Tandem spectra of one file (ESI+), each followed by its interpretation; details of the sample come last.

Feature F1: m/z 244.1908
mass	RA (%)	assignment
57.0704	8.0	C4H9+
69.0703	9.2	C5H9+
81.0700	25.1	C6H9+
83.0857	13.1	C6H11+
95.0855	20.0	C7H11+
100.0756	8.3	C5H10NO+
107.0856	15.5	C8H11+
109.1013	9.9	C8H13+
121.1013	12.8	C9H13+
135.1171	9.6	C10H15+
163.1482	17.1	C12H19+ loss of CH7NO3
180.1747	30.3	C12H22N+ loss of CH2O2 + H2O
226.1801	100.0	C13H24NO2+ loss of H2O
227.1836	14.7
Interpretation: Ion C13H26NO3+, likely [M+H]+ of C13H25NO3; structure open. Class: Fatty Acyls. Confidence 0.94. Eluted at 4.2 min.
Chance of each structure for C13H25NO3 [M+H]+: 13-amino-13-oxotridecanoic acid, NC(=O)CCCCCCCCCCCC(=O)O (in silico) (21%); not listed (79%)

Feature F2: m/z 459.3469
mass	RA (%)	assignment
51.0382	4.1
81.0700	5.0	C6H9+
95.0856	8.5	C7H11+
107.0857	7.8	C8H11+
109.1013	5.8	C8H13+
119.0859	8.2	C9H11+
121.1013	8.7	C9H13+
133.1014	5.0	C10H13+
135.1174	5.6	C10H15+
149.0963	5.6	C10H13O+
173.1327	4.1	C13H17+
175.1485	9.5	C13H19+
221.1538	13.1
459.3469	100.0	precursor
Interpretation: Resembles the [M+H]+ spectrum of Methyl glycyrrhetinate (COC(=O)C1(C)CCC2(C)CCC3(C)C(=CC(=O)C4C5(C)CCC(O)C(C)(C)C5CCC43C)C2C1, m/z 485.3625); the precursor differs by -C2H2. (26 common, 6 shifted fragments) Ion C29H47O4+, neutral C29H46O4. The link is tentative. Eluted at 4.5 min.

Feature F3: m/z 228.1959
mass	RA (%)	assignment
55.0547	16.9	C4H7+
67.0546	39.6	C5H7+
69.0702	29.2	C5H9+
81.0700	60.1	C6H9+
83.0856	43.2	C6H11+
93.0699	19.5	C7H9+
95.0855	100.0	C7H11+
97.1012	29.7	C7H13+
109.1013	73.2	C8H13+
119.0858	22.1	C9H11+
133.1013	21.9	C10H13+ loss of C3H13NO2
175.1483	55.8	C13H19+ loss of 2 H2O + NH3
193.1589	29.8	C13H21O+ loss of H2O + NH3
228.1956	18.2	precursor
Interpretation: Composition C13H26NO2+; not identified further. Class: Fatty Acyls. Confidence 1.00. Eluted at 4.0 min.

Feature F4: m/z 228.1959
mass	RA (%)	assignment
55.0547	24.7	C4H7+
67.0546	40.3	C5H7+
69.0702	21.6	C5H9+
81.0700	45.5	C6H9+
83.0857	44.2	C6H11+
93.0699	15.3	C7H9+
95.0856	100.0	C7H11+
97.1013	24.9	C7H13+
109.1013	72.9	C8H13+
119.0859	16.3	C9H11+
133.1015	18.7	C10H13+ loss of C3H13NO2
147.1171	19.5	C11H15+ loss of C2H11NO2
175.1483	54.7	C13H19+ loss of 2 H2O + NH3
193.1593	20.3	C13H21O+ loss of H2O + NH3
Interpretation: Composition C13H26NO2+; not identified further. Class: Fatty Acyls. Confidence 1.00. Eluted at 4.5 min.

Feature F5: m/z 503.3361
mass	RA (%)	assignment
95.0855	18.8	C7H11+
109.1013	15.3	C8H13+
119.0856	14.3	C9H11+
121.1014	11.1	C9H13+
133.1013	13.6	C10H13+
159.1168	17.1	C12H15+
161.0960	14.1	C11H13O+
161.1326	13.1	C12H17+
173.1326	15.9	C13H17+
439.3210	44.1	C29H43O3+ loss of CH2O2 + H2O
440.3239	20.4
467.3167	12.9	C30H43O4+ loss of 2 H2O
485.3265	12.4	C30H45O5+ loss of H2O
503.3370	100.0	precursor
Interpretation: Composition C30H47O6+; not identified further. Confidence 0.99. Eluted at 3.9 min.
Chance of each structure for C30H46O6 [M+H]+: CC1(C(=O)O)CCC2(C)CCC3(C)C(=CC(=O)C4C5(C)C(O)C(O)C(O)C(C)(C)C5CCC43C)C2C1 (7%); ilexgeninA, CC1CCC2(C(=O)O)CCC3(C)C(=CCC4C5(C)CCC(O)C(C)(C(=O)O)C5CCC43C)C2C1(C)O (3%); not listed (90%)

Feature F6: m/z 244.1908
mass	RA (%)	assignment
81.0700	13.6	C6H9+
83.0856	7.8	C6H11+
95.0856	11.2	C7H11+
97.1013	6.8	C7H13+
107.0855	6.1	C8H11+
109.1014	6.2	C8H13+
121.1014	6.9	C9H13+
163.1481	14.2	C12H19+ loss of CH7NO3
169.0861	6.8
180.1749	27.7	C12H22N+ loss of CH2O2 + H2O
181.1588	7.4	C12H21O+ loss of CH5NO2
208.1697	10.8	C13H22NO+ loss of 2 H2O
226.1801	100.0	C13H24NO2+ loss of H2O
227.1836	14.1
Interpretation: Ion C13H26NO3+, likely [M+H]+ of C13H25NO3; structure open. Confidence 0.96. Eluted at 4.0 min.
Chance of each structure for C13H25NO3 [M+H]+: 13-amino-13-oxotridecanoic acid, NC(=O)CCCCCCCCCCCC(=O)O (in silico) (21%); not listed (79%)

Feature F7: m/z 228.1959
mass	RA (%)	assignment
55.0547	17.6	C4H7+
67.0546	28.4	C5H7+
69.0702	20.0	C5H9+
81.0700	46.1	C6H9+
83.0856	36.2	C6H11+
95.0855	100.0	C7H11+
97.1012	29.5	C7H13+
109.1013	72.6	C8H13+
119.0857	19.2	C9H11+
133.1015	24.6	C10H13+ loss of C3H13NO2
147.1169	13.9	C11H15+ loss of C2H11NO2
175.1483	68.7	C13H19+ loss of 2 H2O + NH3
176.1518	12.2
193.1592	27.5	C13H21O+ loss of H2O + NH3
Interpretation: Composition C13H26NO2+; not identified further. Confidence 1.00. Eluted at 4.3 min.

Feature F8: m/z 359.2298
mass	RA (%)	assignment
70.0655	15.2	C4H8N+
72.0810	100.0	C4H10N+
86.0965	46.1	C5H12N+
102.0550	11.7	C4H8NO2+
129.1027	7.8	C6H13N2O+
132.1021	9.9	C6H14NO2+
143.1182	6.3	C7H15N2O+
183.1136	7.0	C9H15N2O2+
197.1290	16.5	C10H17N2O2+
201.1236	26.8	C9H17N2O3+
215.1397	6.8	C10H19N2O3+
228.1340	10.2	C10H18N3O3+
229.1183	29.1	C10H17N2O4+
243.1341	15.2	C11H19N2O4+
Interpretation: Ion C16H31N4O5+, likely [M+H]+ of C16H30N4O5; structure open. Confidence 0.94. Eluted at 2.3 min.

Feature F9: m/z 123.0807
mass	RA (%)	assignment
56.9653	11.7
67.0545	2.9	C5H7+ loss of C3H4O
70.0129	15.2
79.0180	61.4	C5H3O+ loss of C3H8
81.0700	4.7	C6H9+ loss of C2H2O
83.0606	2.9
88.0232	29.2
95.0491	6.9	C6H7O+ loss of C2H4
95.0856	3.7	C7H11+ loss of CO
96.0443	4.4
100.0243	11.4
107.0604	2.1
118.0351	2.8
123.0806	100.0	precursor
Interpretation: Ion C8H11O+, likely [M+H]+ of C8H10O; structure open. Confidence 0.99. Eluted at 2.8 min.

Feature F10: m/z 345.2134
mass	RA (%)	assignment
70.0654	12.4	C4H8N+
72.0810	45.2	C4H10N+
86.0965	29.5	C5H12N+
89.0596	5.9	C4H9O2+
114.0454	4.6
127.0868	7.3	C6H11N2O+
141.1026	12.3	C7H13N2O+
161.0290	4.3
162.0296	4.8	C7H4N3O2+
169.0973	19.3	C8H13N2O2+
186.1241	100.0	C8H16N3O2+
200.1398	21.5	C9H18N3O2+
214.1189	14.9	C9H16N3O3+
332.8830	4.6
Interpretation: Ion C15H29N4O5+, likely [M+H]+ of C15H28N4O5; structure open. Confidence 0.96. Eluted at 1.9 min.
Chance of each structure for C15H28N4O5 [M+H]+: Asn-Val-Ile, CCC(C)C(NC(=O)C(NC(=O)C(N)CC(N)=O)C(C)C)C(=O)O (11%); Asn-Val-Leu, CC(C)CC(NC(=O)C(NC(=O)C(N)CC(N)=O)C(C)C)C(=O)O (5%); not listed (84%)

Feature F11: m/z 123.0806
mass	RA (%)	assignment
56.9653	23.8
70.0129	26.7
79.0180	100.0	C5H3O+ loss of C3H8
79.0543	2.1
81.0701	5.6	C6H9+ loss of C2H2O
83.0605	3.4
84.0445	3.8
88.0232	40.1
90.0196	2.3
95.0491	4.0	C6H7O+ loss of C2H4
95.0856	2.7
96.0444	3.5
100.0243	8.0
123.0806	90.3	precursor
Interpretation: Ion C8H11O+, likely [M+H]+ of C8H10O; structure open. Confidence 0.99. Eluted at 3.9 min.

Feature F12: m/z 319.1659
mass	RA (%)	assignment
108.0809	7.8	C7H10N+
126.0916	9.9	C7H12NO+
136.0760	11.3	C8H10NO+
138.0918	13.8	C8H12NO+
148.0760	53.1	C9H10NO+
150.0916	8.4	C9H12NO+
166.0864	100.0	C9H12NO2+
167.0896	10.9
168.1020	9.6	C9H14NO2+
194.0818	11.0	C10H12NO3+
196.0975	8.3	C10H14NO3+
231.1494	16.0	C14H19N2O+ loss of C3H4O3
273.1602	19.3	C16H21N2O2+ loss of CH2O2
291.1704	7.4	C16H23N2O3+ loss of CO
Interpretation: Ion C17H23N2O4+, likely [M+H]+ of C17H22N2O4; structure open. Confidence 0.91. Eluted at 3.4 min.

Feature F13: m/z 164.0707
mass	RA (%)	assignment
55.0547	5.9	C4H7+
57.0704	10.8
89.0597	9.1
91.0542	2.2
100.0244	3.2
105.0701	3.8
107.0703	2.4
120.0809	7.6	C8H10N+ loss of CO2
123.0807	2.2
136.0760	100.0	C8H10NO+ loss of CO
137.0793	7.8
140.0712	2.6
140.9822	2.1
164.0706	30.5	precursor
Interpretation: Composition C9H10NO2+; not identified further. Confidence 0.95. Eluted at 2.9 min.

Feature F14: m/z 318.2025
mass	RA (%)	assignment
59.9088	2.1
60.0448	6.8	C2H6NO+
72.0811	10.3	C4H10N+
83.0145	2.5
86.0965	39.9	C5H12N+
87.0553	12.0	C3H7N2O+
91.8882	2.3
105.0661	3.1
128.1075	5.7	C7H14NO+
129.1023	2.6
131.0688	3.0
173.1287	100.0	C8H17N2O2+
174.1320	10.1
201.1238	23.6	C9H17N2O3+
Interpretation: Ion C14H28N3O5+, likely [M+H]+ of C14H27N3O5; structure open. Class: Carboxylic acids and derivatives. Confidence 1.00. Eluted at 1.9 min.
Chance of each structure for C14H27N3O5 [M+H]+: Ser-Ile-Val, CCC(C)C(NC(=O)C(N)CO)C(=O)NC(C(=O)O)C(C)C (35%); Ser-Leu-Val, CC(C)CC(NC(=O)C(N)CO)C(=O)NC(C(=O)O)C(C)C (11%); not listed (54%)

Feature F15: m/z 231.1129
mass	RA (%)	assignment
72.0812	14.5
84.9599	7.0
86.0965	18.8
130.0658	13.3	C9H8N+
144.0815	8.1	C10H10N+ loss of C3H5NO2
146.0604	7.9	C9H8NO+ loss of C4H7NO
158.0965	100.0	C11H12N+ loss of C2H3NO2
159.0999	14.7
164.9209	6.4
168.0811	14.1	C12H10N+ loss of CH5NO2
188.0711	27.1	C11H10NO2+ loss of C2H5N
208.9555	8.0
214.0865	26.0	C13H12NO2+ loss of NH3
231.1133	13.5	precursor
Interpretation: Tentative: Tetrahydroharman-3-carboxylic acid (C13H14N2O2, [M+H]+), c12ccccc1c1c([nH]2)C(C)NC(C(=O)O)C1, or a close isomer. Eluted at 2.0 min.

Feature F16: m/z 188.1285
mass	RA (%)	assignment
71.0494	51.8	C4H7O+
72.0810	22.8	C4H10N+
83.0857	22.7	C6H11+
93.0700	36.2	C7H9+ loss of C2H9NO3
95.0856	19.4	C7H11+ loss of C2H7NO3
110.0965	49.7	C7H12N+ loss of C2H6O3
111.0806	100.0	C7H11O+ loss of C2H7NO2
125.0963	76.6	C8H13O+ loss of CH5NO2
138.0916	81.1	C8H12NO+ loss of CH6O2
140.1073	20.4	C8H14NO+ loss of CH4O2
153.0909	40.4	C9H13O2+ loss of H2O + NH3
156.1020	42.0	C8H14NO2+ loss of CH4O
170.1175	66.3	C9H16NO2+ loss of H2O
171.1381	22.9
Interpretation: Composition C9H18NO3+; not identified further. Confidence 0.96. Eluted at 2.4 min.

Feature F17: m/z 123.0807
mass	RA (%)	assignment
56.9653	12.2
67.0545	3.0	C5H7+ loss of C3H4O
70.0129	15.1
79.0180	60.8	C5H3O+ loss of C3H8
79.0544	3.9	C6H7+ loss of C2H4O
80.0496	2.9
81.0700	6.6	C6H9+ loss of C2H2O
82.0139	2.8
88.0232	23.4
95.0491	6.3	C6H7O+ loss of C2H4
95.0855	3.5	C7H11+ loss of CO
96.0444	5.5
100.0244	11.9
123.0806	100.0	precursor
Interpretation: Ion C8H11O+, likely [M+H]+ of C8H10O; structure open. Confidence 0.96. Eluted at 2.5 min.

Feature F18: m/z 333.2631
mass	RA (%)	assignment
67.0546	29.4	C5H7+
81.0700	39.6	C6H9+
85.1014	14.6	C6H13+
95.0856	40.4	C7H11+
109.1013	22.2	C8H13+
113.0962	26.3	C7H13O+
121.1015	12.1	C9H13+
123.1170	21.0	C9H15+
133.1015	14.6	C10H13+
149.1328	15.6	C11H17+
261.2220	14.1	C18H29O+ loss of H8O4
279.2319	100.0	C18H31O2+ loss of 3 H2O
280.2352	19.2
297.2431	14.3	C18H33O3+ loss of 2 H2O
Interpretation: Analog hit: FA 18:1;O2 | [M+H]+ | delta +18.0106 | +H2O. 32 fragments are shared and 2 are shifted. Ion formula C18H37O5+. Probably water added: a hydrated form, or a less dehydrated ion of the same compound; the site is not known. The link is tentative. Eluted at 3.9 min.

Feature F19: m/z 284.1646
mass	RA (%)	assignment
70.0654	2.8	C4H8N+
84.0809	1.2
86.0965	2.0	C5H12N+
89.0598	1.4
91.0543	1.3
93.0699	2.7	C7H9+
95.0492	0.9
103.0542	1.3
121.0650	51.1	C8H9O+
122.0684	4.2
129.1027	0.9
164.1071	42.8	C10H14NO+
165.1103	3.9
284.1645	100.0	precursor
Interpretation: Composition C18H22NO2+; not identified further. Confidence 0.99. Eluted at 2.4 min.

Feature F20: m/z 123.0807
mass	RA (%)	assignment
56.9653	20.1
67.0546	2.7
70.0129	16.6
79.0181	83.2	C5H3O+ loss of C3H8
79.0544	4.0	C6H7+ loss of C2H4O
81.0701	6.4	C6H9+ loss of C2H2O
88.0232	31.4
95.0492	6.0	C6H7O+ loss of C2H4
95.0855	2.9
96.0443	5.1
97.0285	2.8
100.0243	9.0
118.0352	2.7
123.0806	100.0	precursor
Interpretation: Ion C8H11O+, likely [M+H]+ of C8H10O; structure open. Confidence 0.99. Eluted at 3.2 min.

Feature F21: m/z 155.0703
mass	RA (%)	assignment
67.0546	10.9	C5H7+ loss of C3H4O3
71.0494	7.1	C4H7O+ loss of C4H4O2
72.9373	4.7
81.0336	3.8
95.0492	100.0	C6H7O+ loss of C2H4O2
96.0525	7.2
97.0648	14.3	C6H9O+ loss of C2H2O2
112.0521	4.1
113.1074	5.4
113.9639	11.0
123.0443	4.0
125.0599	9.5	C7H9O2+ loss of CH2O
127.0756	24.7	C7H11O2+ loss of CO
155.0704	33.5	precursor
Interpretation: Composition C8H11O3+; not identified further. Confidence 1.00. Eluted at 4.7 min.

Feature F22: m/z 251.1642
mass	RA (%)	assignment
95.0855	21.9	C7H11+
109.1013	16.6	C8H13+
119.0858	14.9	C9H11+
133.1015	13.3	C10H13+
137.0602	12.7	C8H9O2+
159.1167	16.4	C12H15+ loss of C3H8O3
163.0755	31.8	C10H11O2+ loss of C5H12O
164.0706	92.4
177.0912	11.8	C11H13O2+ loss of C4H10O
187.1485	36.2	C14H19+ loss of CH2O2 + H2O
215.1431	32.6	C15H19O+ loss of 2 H2O
233.1536	100.0	C15H21O2+ loss of H2O
234.1570	15.6
251.1640	97.0	precursor
Interpretation: Ion C15H23O3+, likely [M+H]+ of C15H22O3; structure open. Confidence 0.99. Eluted at 3.4 min.
Chance of each structure for C15H22O3 [M+H]+: CC1=C2CC3(C)C(C)CCCC3CC2(O)OC1=O (17%); 3R-hydroxycinnamolide, CC1(C)C(O)CCC2(C)C3COC(=O)C3=CCC12 (3%); not listed (80%)

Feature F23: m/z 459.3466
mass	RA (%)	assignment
93.0699	3.4	C7H9+
95.0855	5.0	C7H11+
107.0856	5.8	C8H11+
109.1013	3.8	C8H13+
119.0857	5.1	C9H11+
121.1013	5.5	C9H13+
133.1015	7.5	C10H13+
147.1172	4.1	C11H15+
149.0962	4.8	C10H13O+
159.1169	3.8	C12H15+
161.1326	3.9	C12H17+
175.1482	7.0	C13H19+
221.1535	12.0	C14H21O2+
459.3467	100.0	precursor
Interpretation: Ion C29H47O4+, likely [M+H]+ of C29H46O4; structure open. Confidence 0.74. Eluted at 4.1 min.

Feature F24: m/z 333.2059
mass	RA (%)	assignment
95.0855	31.9	C7H11+
99.0441	10.0
119.0857	3.8	C9H11+
123.0806	6.0	C8H11O+
137.0966	4.2	C9H13O+
147.0807	56.7	C10H11O+
148.0841	6.4
161.0961	35.1	C11H13O+
162.0994	3.3
175.1120	12.6	C12H15O+
189.1641	3.1	C14H21+
217.1588	100.0	C15H21O+
218.1621	15.6
333.2045	6.2	precursor
Interpretation: Level 3: C20H28O4 | [M+H]+ | CC(=CCO)C(=O)OC1CC=C2CC(=O)C(=C(C)C)CC2(C)C1C or isomer The spectrum does not separate it from CC(=CCO)C(=O)OC1CCC2=CC(=O)C(=C(C)C)CC2(C)C1C. Eluted at 4.5 min.

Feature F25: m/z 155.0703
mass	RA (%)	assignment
67.0545	10.2	C5H7+ loss of C3H4O3
71.0494	9.2	C4H7O+ loss of C4H4O2
72.9373	9.5
95.0491	100.0	C6H7O+ loss of C2H4O2
95.0855	6.2
96.0525	8.4
97.0649	14.0	C6H9O+ loss of C2H2O2
109.1013	3.8
113.1074	6.2
113.9639	27.0
125.0600	10.9	C7H9O2+ loss of CH2O
127.0756	21.8	C7H11O2+ loss of CO
131.9747	6.7
155.0704	26.2	precursor
Interpretation: Composition C8H11O3+; not identified further. Confidence 1.00. Eluted at 4.3 min.

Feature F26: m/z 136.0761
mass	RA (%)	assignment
55.9349	11.2
67.0546	24.9	C5H7+ loss of C3H3NO
70.9582	9.2
81.0701	17.2	C6H9+ loss of C2HNO
91.0543	98.3	C7H7+ loss of CH3NO
93.0699	9.0	C7H9+ loss of HNCO
95.0856	33.5
107.0856	24.5
109.0651	9.8	C7H9O+ loss of HCN
109.1014	10.6
111.0554	17.0
118.0653	16.9	C8H8N+ loss of H2O
128.9511	11.2
136.0760	100.0	precursor
Interpretation: Composition C8H10NO+; not identified further. Confidence 1.00. Eluted at 3.3 min.

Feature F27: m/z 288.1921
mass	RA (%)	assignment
70.0655	6.8	C4H8N+
72.0811	21.2	C4H10N+
75.0554	21.1	C2H7N2O+
84.9598	5.2
86.0965	24.5	C5H12N+
90.9767	43.1
118.0866	6.3	C5H12NO2+
129.1025	5.3	C6H13N2O+
143.1181	100.0	C7H15N2O+
144.1215	6.2
171.1129	16.8	C8H15N2O2+
208.8829	9.3
220.9349	9.3
226.8935	8.1
Interpretation: Ion C13H26N3O4+, likely [M+H]+ of C13H25N3O4; structure open. Confidence 0.98. Eluted at 1.9 min.
Chance of each structure for C13H25N3O4 [M+H]+: Gly-Ile-Val, CCC(C)C(NC(=O)CN)C(=O)NC(C(=O)O)C(C)C (21%); Gly-Leu-Val, CC(C)CC(NC(=O)CN)C(=O)NC(C(=O)O)C(C)C (10%); not listed (69%)

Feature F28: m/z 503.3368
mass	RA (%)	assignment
95.0855	7.4	C7H11+
107.0855	5.1	C8H11+
119.0858	7.4	C9H11+
121.1014	7.5	C9H13+
133.1015	6.8	C10H13+
145.1013	6.8	C11H13+
159.1169	7.1	C12H15+
173.1326	6.0	C13H17+
187.1485	5.9	C14H19+
265.1434	12.2	C15H21O4+
361.1390	9.4
459.3115	6.0	C28H43O5+ loss of C2H4O
487.3058	19.6	C29H43O6+ loss of CH4
503.3367	100.0	precursor
Interpretation: Composition C30H47O6+; not identified further. Confidence 1.00. Eluted at 3.5 min.
Chance of each structure for C30H46O6 [M+H]+: Medicagenic acid, CC1(C)CCC2(C(=O)O)CCC3(C)C(=CCC4C5(C)CC(O)C(O)C(C)(C(=O)O)C5CCC43C)C2C1 (20%); CC1CCC2(C(=O)O)CCC3(C)C(=CC(=O)C4C5(C)CC(O)C(O)C(C)(C)C5CCC43C)C2C1(C)O (7%); CC1(C(=O)O)CCC2(C)CCC3(C)C(=CC(=O)C4C5(C)C(O)C(O)C(O)C(C)(C)C5CCC43C)C2C1 (6%); ilexgeninA, CC1CCC2(C(=O)O)CCC3(C)C(=CCC4C5(C)CCC(O)C(C)(C(=O)O)C5CCC43C)C2C1(C)O (4%); not listed (63%)

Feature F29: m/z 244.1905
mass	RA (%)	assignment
81.0702	12.1	C6H9+
83.0858	13.8	C6H11+
95.0857	11.9	C7H11+
97.1014	17.6	C7H13+
107.0859	12.0	C8H11+
107.9670	10.3
121.1017	11.8	C9H13+
163.1485	18.0	C12H19+ loss of CH7NO3
169.0866	6.7
180.1748	38.8	C12H22N+ loss of CH2O2 + H2O
181.1593	11.3	C12H21O+ loss of CH5NO2
208.1698	9.4	C13H22NO+ loss of 2 H2O
226.1801	100.0	C13H24NO2+ loss of H2O
227.1837	10.2
Interpretation: Ion C13H26NO3+, likely [M+H]+ of C13H25NO3; structure open. Class: Fatty Acyls. Confidence 0.94. Eluted at 4.5 min.
Chance of each structure for C13H25NO3 [M+H]+: 13-amino-13-oxotridecanoic acid, NC(=O)CCCCCCCCCCCC(=O)O (in silico) (21%); not listed (79%)

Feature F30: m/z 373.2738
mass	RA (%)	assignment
81.0701	16.6	C6H9+
90.9767	23.5
95.0856	16.0	C7H11+
107.0857	9.8	C8H11+
109.1013	14.2	C8H13+
121.1014	11.6	C9H13+
133.1015	13.1	C10H13+
147.1169	9.6	C11H15+
161.1324	10.2	C12H17+
199.1485	13.0	C15H19+
261.1853	9.6	C17H25O2+
355.2634	100.0	C24H35O2+ loss of H2O
356.2668	28.3
373.2748	13.3	precursor
Interpretation: Composition C24H37O3+; not identified further. Class: Steroids and steroid derivatives. Confidence 1.00. Eluted at 4.4 min.

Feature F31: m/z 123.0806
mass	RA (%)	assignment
56.9652	26.2
67.0546	2.5
70.0129	21.8
79.0180	100.0	C5H3O+ loss of C3H8
81.0144	5.8
81.0700	3.0
83.0605	4.7
84.0445	3.2
88.0232	41.7
95.0493	2.2
96.0445	2.6
100.0243	7.6
107.0604	2.9
123.0806	88.6	precursor
Interpretation: Ion C8H11O+, likely [M+H]+ of C8H10O; structure open. Confidence 0.99. Eluted at 4.4 min.

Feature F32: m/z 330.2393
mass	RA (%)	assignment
70.0656	3.4
72.0810	100.0	C4H10N+
73.0844	4.8
86.0965	47.3	C5H12N+
87.0554	4.2	C3H7N2O+
128.1074	4.8	C7H14NO+
132.1021	4.2	C6H14NO2+
171.1493	50.6	C9H19N2O+
172.1526	5.2
173.1287	44.6	C8H17N2O2+
185.1653	18.8	C10H21N2O+
199.1446	17.0	C10H19N2O2+
201.1239	5.9	C9H17N2O3+
213.1599	7.1	C11H21N2O2+
Interpretation: Ion C16H32N3O4+, likely [M+H]+ of C16H31N3O4; structure open. Confidence 0.99. Eluted at 2.4 min.
Chance of each structure for C16H31N3O4 [M+H]+: Val-Val-Ile, CCC(C)C(NC(=O)C(NC(=O)C(N)C(C)C)C(C)C)C(=O)O (30%); Val-Val-Leu, CC(C)CC(NC(=O)C(NC(=O)C(N)C(C)C)C(C)C)C(=O)O (9%); not listed (61%)

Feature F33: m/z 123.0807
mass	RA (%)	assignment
56.9653	6.2
67.0545	2.9	C5H7+ loss of C3H4O
70.0128	5.9
79.0180	36.1	C5H3O+ loss of C3H8
79.0544	3.7	C6H7+ loss of C2H4O
80.0496	3.5
81.0699	2.6	C6H9+ loss of C2H2O
88.0231	9.2
95.0492	11.6	C6H7O+ loss of C2H4
95.0856	5.9	C7H11+ loss of CO
96.0444	7.4
100.0244	10.3
105.0701	3.3	C8H9+ loss of H2O
123.0806	100.0	precursor
Interpretation: Ion C8H11O+, likely [M+H]+ of C8H10O; structure open. Confidence 0.95. Eluted at 2.1 min.
